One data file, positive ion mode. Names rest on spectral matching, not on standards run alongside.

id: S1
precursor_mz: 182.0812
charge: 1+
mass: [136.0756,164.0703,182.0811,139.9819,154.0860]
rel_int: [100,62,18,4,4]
ann: ["C8H10NO+","C9H10NO2+","C9H12NO3+ (precursor)",null,"C8H12NO2+"]
Call: The ion is C9H12NO3+. RT 10.2 min.

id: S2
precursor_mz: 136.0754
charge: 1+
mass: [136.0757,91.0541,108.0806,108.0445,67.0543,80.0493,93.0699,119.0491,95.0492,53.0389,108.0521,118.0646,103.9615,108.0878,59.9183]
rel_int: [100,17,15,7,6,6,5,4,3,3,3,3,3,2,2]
ann: ["C8H10NO+ (precursor)","C7H7+","C7H10N+","C6H6NO+","C5H7+","C5H6N+","C7H9+","C8H7O+","C6H7O+","C4H5+",null,"C8H8N+",null,null,null]
Call: The ion is C8H10NO+. RT 10.2 min.

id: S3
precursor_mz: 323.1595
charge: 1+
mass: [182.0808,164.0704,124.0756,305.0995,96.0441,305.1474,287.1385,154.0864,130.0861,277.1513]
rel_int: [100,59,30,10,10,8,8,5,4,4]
ann: ["C9H12NO3+","C9H10NO2+","C7H10NO+",null,"C5H6NO+",null,"C16H19N2O3+","C8H12NO2+","C6H12NO2+",null]
Call: Tentative composition C16H23N2O5+. RT 10.0 min.

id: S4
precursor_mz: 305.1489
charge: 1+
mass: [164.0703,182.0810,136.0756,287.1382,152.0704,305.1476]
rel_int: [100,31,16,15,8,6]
ann: ["C9H10NO2+","C9H12NO3+","C8H10NO+","C16H19N2O3+","C8H10NO2+","C16H21N2O4+ (precursor)"]
Call: The ion is C16H21N2O4+. Class: Pyridines and derivatives. RT 10.1 min.

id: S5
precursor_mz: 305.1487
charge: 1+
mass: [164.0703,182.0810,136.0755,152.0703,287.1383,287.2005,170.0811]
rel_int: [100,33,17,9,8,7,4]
ann: ["C9H10NO2+","C9H12NO3+","C8H10NO+","C8H10NO2+","C16H19N2O3+",null,"C8H12NO3+"]
Call: The ion is C16H21N2O4+. Class: Pyridines and derivatives. RT 10.0 min.

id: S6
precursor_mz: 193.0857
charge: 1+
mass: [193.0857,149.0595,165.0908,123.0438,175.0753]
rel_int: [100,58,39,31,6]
ann: ["C11H13O3+ (precursor)","C9H9O2+","C10H13O2+","C7H7O2+","C11H11O2+"]
Call: The ion is C11H13O3+. RT 10.3 min.

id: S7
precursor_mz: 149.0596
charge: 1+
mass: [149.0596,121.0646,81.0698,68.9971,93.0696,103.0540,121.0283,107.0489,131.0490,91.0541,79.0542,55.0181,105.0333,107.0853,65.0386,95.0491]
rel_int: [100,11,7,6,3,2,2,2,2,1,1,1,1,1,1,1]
ann: ["C9H9O2+ (precursor)","C8H9O+",null,"C3HO2+","C7H9+","C8H7+","C7H5O2+","C7H7O+","C9H7O+","C7H7+","C6H7+","C3H3O+","C7H5O+",null,"C5H5+","C6H7O+"]
Call: The ion is C9H9O2+. Possibly formed in the source. RT 10.2 min.

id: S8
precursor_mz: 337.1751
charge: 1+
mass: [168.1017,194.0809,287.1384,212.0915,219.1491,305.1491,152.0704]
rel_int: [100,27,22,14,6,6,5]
ann: ["C9H14NO2+","C10H12NO3+","C16H19N2O3+","C10H14NO4+","C13H19N2O+","C16H21N2O4+","C8H10NO2+"]
Call: C17H25N2O5+; most likely C17H24N2O5 as [M+H]+. No structure assigned. RT 10.2 min.

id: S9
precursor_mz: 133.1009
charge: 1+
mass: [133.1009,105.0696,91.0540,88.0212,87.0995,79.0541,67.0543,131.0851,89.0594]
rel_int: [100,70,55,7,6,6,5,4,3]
ann: ["C10H13+ (precursor)","C8H9+","C7H7+",null,null,"C6H7+","C5H7+",null,null]
Call: The ion is C10H13+. RT 10.0 min.

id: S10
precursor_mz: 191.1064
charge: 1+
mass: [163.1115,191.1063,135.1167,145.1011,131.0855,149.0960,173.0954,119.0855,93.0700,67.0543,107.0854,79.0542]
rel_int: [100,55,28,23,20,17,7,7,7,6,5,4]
ann: ["C11H15O+","C12H15O2+ (precursor)","C10H15+","C11H13+","C10H11+","C10H13O+","C12H13O+","C9H11+","C7H9+","C5H7+","C8H11+","C6H7+"]
Call: The ion is C12H15O2+. RT 9.9 min.

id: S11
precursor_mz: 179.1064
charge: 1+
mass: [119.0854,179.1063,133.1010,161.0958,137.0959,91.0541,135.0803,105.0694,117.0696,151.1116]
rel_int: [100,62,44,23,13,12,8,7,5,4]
ann: ["C9H11+","C11H15O2+ (precursor)","C10H13+","C11H13O+","C9H13O+","C7H7+","C9H11O+","C8H9+","C9H9+","C10H15O+"]
Call: C11H15O2+; most likely C11H14O2 as [M+H]+. No structure assigned. RT 10.0 min.

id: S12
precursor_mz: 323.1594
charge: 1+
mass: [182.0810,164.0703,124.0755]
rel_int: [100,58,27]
ann: ["C9H12NO3+","C9H10NO2+","C7H10NO+"]
Call: Tentative composition C16H23N2O5+. RT 9.9 min.

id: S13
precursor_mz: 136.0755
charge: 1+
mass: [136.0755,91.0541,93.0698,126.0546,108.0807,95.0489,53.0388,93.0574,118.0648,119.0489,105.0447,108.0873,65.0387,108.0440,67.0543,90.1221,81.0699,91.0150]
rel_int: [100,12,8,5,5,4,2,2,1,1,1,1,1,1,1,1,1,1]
ann: ["C8H10NO+ (precursor)","C7H7+","C7H9+",null,"C7H10N+","C6H7O+","C4H5+",null,"C8H8N+","C8H7O+",null,null,"C5H5+","C6H6NO+","C5H7+",null,"C6H9+",null]
Call: The ion is C8H10NO+. RT 10.0 min.

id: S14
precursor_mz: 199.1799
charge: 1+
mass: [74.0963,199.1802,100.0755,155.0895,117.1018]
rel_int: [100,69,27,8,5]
ann: ["C4H12N+","C11H23N2O+ (precursor)","C5H10NO+",null,"C5H13N2O+"]
Call: C11H23N2O+; most likely C11H22N2O as [M+H]+. No structure assigned. Class: Organic carbonic acids and derivatives. RT 10.0 min.
Ranked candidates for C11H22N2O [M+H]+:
3-cyclohexyl-1,1-diethylurea, CCN(CC)C(=O)NC1CCCCC1 0.20
none of these 0.80

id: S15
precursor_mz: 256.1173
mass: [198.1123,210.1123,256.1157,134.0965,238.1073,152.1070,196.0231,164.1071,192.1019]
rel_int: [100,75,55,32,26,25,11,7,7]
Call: Unassigned. RT 9.9 min.

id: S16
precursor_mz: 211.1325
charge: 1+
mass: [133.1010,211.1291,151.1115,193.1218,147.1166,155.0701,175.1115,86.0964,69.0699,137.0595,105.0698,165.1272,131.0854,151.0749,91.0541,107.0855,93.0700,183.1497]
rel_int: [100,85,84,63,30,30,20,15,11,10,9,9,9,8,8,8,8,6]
ann: ["C10H13+",null,"C10H15O+ (*C1CCC(=O)C1CC=CCC)","C12H17O2+","C11H15+","C8H11O3+ (*CC1C(=O)CCC1CC(=O)O)","C12H15O+",null,"C5H9+ (*CC=CCC)","C8H9O2+","C8H9+","C11H17O+","C10H11+","C9H11O2+","C7H7+","C8H11+","C7H9+",null]
Call: [M+H]+ of Jasmonic acid (C12H18O3); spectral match. CCC=CCC1C(=O)CCC1CC(=O)O. (Lipids and lipid-like molecules > Fatty Acyls). RT 10.0 min.

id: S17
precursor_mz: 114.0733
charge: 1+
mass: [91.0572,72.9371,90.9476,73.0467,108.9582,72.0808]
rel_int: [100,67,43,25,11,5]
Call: Unassigned. RT 9.9 min.

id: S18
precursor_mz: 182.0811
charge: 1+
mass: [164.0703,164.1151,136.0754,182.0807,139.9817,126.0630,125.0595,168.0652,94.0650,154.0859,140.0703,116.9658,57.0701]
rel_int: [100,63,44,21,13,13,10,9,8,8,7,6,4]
ann: ["C9H10NO2+",null,"C8H10NO+","C9H12NO3+ (precursor)",null,null,"C7H9O2+","C8H10NO3+","C6H8N+","C8H12NO2+","C7H10NO2+",null,"C4H9+"]
Call: The ion is C9H12NO3+. RT 10.1 min.

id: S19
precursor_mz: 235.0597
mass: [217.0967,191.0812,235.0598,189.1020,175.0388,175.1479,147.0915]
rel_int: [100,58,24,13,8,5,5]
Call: No annotation. RT 10.3 min.

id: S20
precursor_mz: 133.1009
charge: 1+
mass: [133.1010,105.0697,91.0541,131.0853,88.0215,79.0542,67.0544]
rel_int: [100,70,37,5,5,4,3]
ann: ["C10H13+ (precursor)","C8H9+","C7H7+",null,null,"C6H7+","C5H7+"]
Call: The ion is C10H13+. Possibly formed in the source. RT 10.1 min.

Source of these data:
Sample origin: Homo sapiens
Treatment: omnivore diet
Material: stool
Extract: lyophilized
Method: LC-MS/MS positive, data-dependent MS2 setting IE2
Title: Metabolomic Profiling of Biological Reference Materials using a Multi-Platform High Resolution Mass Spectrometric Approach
Keywords: Metabolomics, Biofluid
